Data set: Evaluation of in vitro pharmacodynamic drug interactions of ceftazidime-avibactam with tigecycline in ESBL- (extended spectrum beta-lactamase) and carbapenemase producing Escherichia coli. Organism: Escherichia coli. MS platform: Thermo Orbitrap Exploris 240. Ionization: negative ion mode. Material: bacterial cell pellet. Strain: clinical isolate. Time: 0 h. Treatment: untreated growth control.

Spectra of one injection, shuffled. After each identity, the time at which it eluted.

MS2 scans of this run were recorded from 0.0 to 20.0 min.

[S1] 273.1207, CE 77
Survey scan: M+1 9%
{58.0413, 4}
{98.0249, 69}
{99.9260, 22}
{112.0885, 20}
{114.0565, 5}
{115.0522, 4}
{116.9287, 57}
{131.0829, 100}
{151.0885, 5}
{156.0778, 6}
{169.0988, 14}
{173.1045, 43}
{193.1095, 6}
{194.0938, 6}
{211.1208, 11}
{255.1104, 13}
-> Fragment formulas: 255.1104 C10H15N4O4-, 173.1045 C6H13N4O2-, 169.0988 C8H13N2O2-, 131.0829 C5H11N2O2-, 112.0885 C5H10N3-, 98.0249 C4H4NO2-. Ion C10H17N4O5-, likely [M-H]- of C10H18N4O5; structure open. Likely class: Carboxylic acids and derivatives. Confidence 0.99. Observed at 12.38 min.
Structure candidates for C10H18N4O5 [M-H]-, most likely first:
  37% 5-carbamimidamido-2-(3-carboxypropanoylamino)pentanoic acid, NC(N)=NCCCC(NC(=O)CCC(=O)O)C(=O)O
  63% other

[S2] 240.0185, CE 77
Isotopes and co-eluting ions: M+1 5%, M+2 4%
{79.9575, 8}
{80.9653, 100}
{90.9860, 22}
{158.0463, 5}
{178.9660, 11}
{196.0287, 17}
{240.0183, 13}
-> Fragment formulas: 196.0287 C5H10NO5S-, 90.9860 C2H3O2S-, 80.9653 HO3S-. Ion C6H10NO7S-, likely [M-H]- of C6H11NO7S; structure open. Confidence 1.00. Observed at 12.56 min.
Structure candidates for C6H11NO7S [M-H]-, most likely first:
  25% 4-(2-aminoethoxy)-4-oxo-3-sulfobutanoic acid, NCCOC(=O)C(CC(=O)O)S(=O)(=O)O
  10% NCCOC(=O)CC(C(=O)O)S(=O)(=O)O (in silico)
  65% other

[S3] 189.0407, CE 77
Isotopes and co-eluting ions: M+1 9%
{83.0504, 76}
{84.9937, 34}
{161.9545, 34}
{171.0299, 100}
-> Assigned ions: 171.0299 C7H7O5-, 84.9937 C3HO3-, 83.0504 C5H7O-. Ion C7H9O6-, likely [M-H]- of C7H10O6; structure open. Confidence 0.90. Observed at 13.65 min.
Structure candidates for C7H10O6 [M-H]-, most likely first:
  26% 3-carboxyadipic acid, O=C(O)CCC(CC(=O)O)C(=O)O
  4% 3-Dehydroquinic acid, O=C1CC(O)(C(=O)O)CC(O)C1O
  70% other

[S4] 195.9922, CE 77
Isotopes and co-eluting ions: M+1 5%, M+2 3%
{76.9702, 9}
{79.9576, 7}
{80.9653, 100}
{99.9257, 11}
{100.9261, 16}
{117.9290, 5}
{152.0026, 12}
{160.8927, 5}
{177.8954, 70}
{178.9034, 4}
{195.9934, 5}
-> Fragment formulas: 152.0026 C3H6NO4S-, 80.9653 HO3S-, 76.9702 CHO2S-. Ion C4H6NO6S-, likely [M-H]- of C4H7NO6S; structure open. Confidence 0.91. Observed at 13.51 min.
Structure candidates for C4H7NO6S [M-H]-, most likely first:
  7% 4-amino-4-oxo-2-sulfobutanoic acid, NC(=O)CC(C(=O)O)S(=O)(=O)O
  5% 2-amino-3-oxo-4-sulfobutanoic acid, NC(C(=O)O)C(=O)CS(=O)(=O)O
  3% 2-formamido-3-sulfopropanoic acid, O=CNC(CS(=O)(=O)O)C(=O)O
  3% CC(=O)NC(C(=O)O)S(=O)(=O)O (in silico)
  82% other

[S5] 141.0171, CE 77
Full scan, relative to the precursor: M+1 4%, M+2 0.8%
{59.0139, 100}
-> The ion is C4H6NaO4-. Another ion of the same compound would help confirm this. Confidence 0.93. Observed at 15.92 min.

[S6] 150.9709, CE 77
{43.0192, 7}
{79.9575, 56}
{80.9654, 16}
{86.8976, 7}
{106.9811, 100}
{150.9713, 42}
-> Assigned ions: 106.9811 C2H3O3S-, 80.9654 HO3S-, 43.0192 C2H3O-. The ion is C3H3O5S-. Confidence 0.99. Observed at 12.67 min.

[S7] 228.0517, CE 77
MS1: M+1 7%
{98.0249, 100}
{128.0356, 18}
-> Assigned ions: 128.0356 C5H6NO3-, 98.0249 C4H4NO2-. Ion C9H10NO6-, likely [M-H]- of C9H11NO6; structure open. Confidence 0.74. Observed at 14.63 min.
Structure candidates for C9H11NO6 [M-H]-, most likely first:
  14% 2-(2,5-dioxopyrrolidin-1-yl)pentanedioic acid, O=C(O)CCC(C(=O)O)N1C(=O)CCC1=O
  3% 3-(2,5-dioxopyrrolidin-1-yl)-4-methoxy-4-oxobutanoic acid, COC(=O)C(CC(=O)O)N1C(=O)CCC1=O
  83% other

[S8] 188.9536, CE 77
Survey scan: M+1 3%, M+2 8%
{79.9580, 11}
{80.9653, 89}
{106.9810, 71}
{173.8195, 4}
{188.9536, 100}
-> Main product ions: 106.9810 C2H3O3S-, 80.9653 HO3S-. The ion is C2H5O6S2-. Confidence 1.00. Observed at 12.46 min.

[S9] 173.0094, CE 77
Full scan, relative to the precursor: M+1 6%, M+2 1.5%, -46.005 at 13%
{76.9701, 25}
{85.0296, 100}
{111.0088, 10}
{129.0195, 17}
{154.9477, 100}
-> Peaks explained: 129.0195 C5H5O4-, 111.0088 C5H3O3-, 85.0296 C4H5O2-. The ion is C6H5O6-. Likely class: Carboxylic acids and derivatives. Confidence 1.00. Observed at 13.11 min.

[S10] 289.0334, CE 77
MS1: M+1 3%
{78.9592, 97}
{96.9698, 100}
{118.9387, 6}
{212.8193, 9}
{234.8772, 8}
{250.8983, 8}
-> Fragment formulas: 96.9698 H2O4P-, 78.9592 O3P-. Ion C7H14O10P-, likely [M-H]- of C7H15O10P; structure open. Confidence 0.96. Observed at 12.99 min.
Structure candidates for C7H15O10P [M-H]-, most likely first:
  44% glycero-manno-heptose 7-phosphate, O=P(O)(O)OCC(O)C1OC(O)C(O)C(O)C1O
  5% Sedoheptulose 7-phosphate, O=C(CO)C(O)C(O)C(O)C(O)COP(=O)(O)O
  4% glycero-manno-heptose 1-phosphate, O=P(O)(O)OC1OC(C(O)CO)C(O)C(O)C1O
  47% other

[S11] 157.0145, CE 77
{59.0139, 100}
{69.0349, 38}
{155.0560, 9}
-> Peaks explained: 69.0349 C4H5O-, 59.0139 C2H3O2-. The ion is C6H5O5-. Confidence 0.98. Observed at 14.53 min.

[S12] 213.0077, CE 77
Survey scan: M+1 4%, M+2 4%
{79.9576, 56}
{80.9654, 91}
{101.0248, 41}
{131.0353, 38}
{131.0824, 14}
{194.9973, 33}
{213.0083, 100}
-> Fragments: 194.9973 C5H7O6S-, 131.0353 C5H7O4-, 101.0248 C4H5O3-, 80.9654 HO3S-. The ion is C5H9O7S-. Confidence 0.99. Observed at 12.62 min.

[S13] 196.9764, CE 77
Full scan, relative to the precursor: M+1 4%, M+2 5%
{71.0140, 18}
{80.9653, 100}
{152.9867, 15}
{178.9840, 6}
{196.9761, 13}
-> Assigned ions: 152.9867 C3H5O5S-, 80.9653 HO3S-, 71.0140 C3H3O2-. Ion C4H5O7S-, likely [M-H]- of C4H6O7S; structure open. Confidence 0.99. Observed at 16.09 min.
Structure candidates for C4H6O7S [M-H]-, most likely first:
  37% Sulfosuccinic acid, O=C(O)CC(C(=O)O)S(=O)(=O)O
  9% 2-(sulfomethyl)propanedioic acid, O=C(O)C(CS(=O)(=O)O)C(=O)O
  3% 2-hydroxy-3-oxo-2-sulfobutanoic acid, CC(=O)C(O)(C(=O)O)S(=O)(=O)O
  51% other

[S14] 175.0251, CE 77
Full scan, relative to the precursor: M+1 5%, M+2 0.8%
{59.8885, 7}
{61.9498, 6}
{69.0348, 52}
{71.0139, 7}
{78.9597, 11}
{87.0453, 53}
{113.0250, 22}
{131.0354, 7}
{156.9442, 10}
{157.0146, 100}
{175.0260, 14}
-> The precursor loses H2O (water) to 157.0146, CO2 (carbon dioxide) to 131.0354. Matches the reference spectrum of Tricarballylic acid. Formula C6H8O6, ion [M-H]-, structure O=C(O)CC(CC(=O)O)C(=O)O. Observed at 14.50 min.

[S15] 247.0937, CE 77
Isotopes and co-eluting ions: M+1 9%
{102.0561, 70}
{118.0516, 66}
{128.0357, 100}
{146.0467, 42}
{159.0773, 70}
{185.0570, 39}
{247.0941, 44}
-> Fragments: 159.0773 C6H11N2O3-, 128.0357 C5H6NO3-, 102.0561 C4H8NO2-. Ion C9H15N2O6-, likely [M-H]- of C9H16N2O6; structure open. Likely class: Carboxylic acids and derivatives. Confidence 0.97. Observed at 12.29 min.
Structure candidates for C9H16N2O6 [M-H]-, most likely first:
  46% Thr-Glu, CC(O)C(N)C(=O)NC(CCC(=O)O)C(=O)O
  5% gamma-glutamylthreonine, CC(O)C(NC(=O)CCC(N)C(=O)O)C(=O)O
  49% other

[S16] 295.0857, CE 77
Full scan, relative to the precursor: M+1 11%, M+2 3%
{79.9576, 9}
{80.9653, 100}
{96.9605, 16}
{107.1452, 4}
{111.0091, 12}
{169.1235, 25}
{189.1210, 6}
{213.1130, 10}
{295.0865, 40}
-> Fragment formulas: 169.1235 C10H17O2-, 96.9605 HO4S-, 80.9653 HO3S-. Ion formula probably C11H19O7S-. Confidence 0.74. Observed at 13.52 min.
Structure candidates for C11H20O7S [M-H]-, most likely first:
  12% 2-(5-methylhexyl)-2-sulfobutanedioic acid, CC(C)CCCCC(CC(=O)O)(C(=O)O)S(=O)(=O)O
  3% 6-ethoxy-5-ethoxycarbonyl-6-oxohexane-1-sulfonic acid, CCOC(=O)C(CCCCS(=O)(=O)O)C(=O)OCC
  85% other

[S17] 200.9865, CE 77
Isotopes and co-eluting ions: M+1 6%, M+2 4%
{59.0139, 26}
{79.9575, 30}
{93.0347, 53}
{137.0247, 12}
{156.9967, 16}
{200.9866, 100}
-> Fragment formulas: 156.9967 C6H5O3S-, 137.0247 C7H5O3-, 93.0347 C6H5O-. Ion C7H5O5S-, likely [M-H]- of C7H6O5S; structure open. Likely class: Benzene and substituted derivatives. Confidence 0.98. Observed at 12.85 min.
Structure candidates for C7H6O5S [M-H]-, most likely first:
  23% 4-sulfobenzoic acid, O=C(O)c1ccc(S(=O)(=O)O)cc1
  8% 3-Sulfobenzoic acid, O=C(O)c1cccc(S(=O)(=O)O)c1
  8% 2-sulfobenzoic acid, O=C(O)c1ccccc1S(=O)(=O)O
  61% other

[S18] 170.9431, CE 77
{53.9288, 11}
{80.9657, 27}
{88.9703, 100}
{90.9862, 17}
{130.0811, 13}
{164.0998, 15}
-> Fragments: 90.9862 C2H3O2S-, 88.9703 C2HO2S-, 80.9657 HO3S-. The ion is C2H3O5S2-. Confidence 1.00. Observed at 13.33 min.

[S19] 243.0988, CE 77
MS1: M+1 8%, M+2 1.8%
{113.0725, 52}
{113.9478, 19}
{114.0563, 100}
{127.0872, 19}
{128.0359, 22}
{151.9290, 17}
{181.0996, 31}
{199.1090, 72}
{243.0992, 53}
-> Fragment formulas: 199.1090 C9H15N2O3-, 114.0563 C5H8NO2-, 113.0725 C5H9N2O-. The ion is C10H15N2O5-. Likely class: Carboxylic acids and derivatives. Confidence 1.00. Observed at 12.21 min.

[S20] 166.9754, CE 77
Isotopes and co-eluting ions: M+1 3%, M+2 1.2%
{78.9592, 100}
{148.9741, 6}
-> Ion C3H4O6P-, likely [M-H]- of C3H5O6P; structure open. Confidence 0.94. Observed at 14.56 min.
Structure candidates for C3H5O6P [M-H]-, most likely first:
  36% Phosphoenolpyruvate, C=C(OP(=O)(O)O)C(=O)O
  3% Phosphonopyruvate, O=C(O)C(=O)CP(=O)(O)O
  61% other
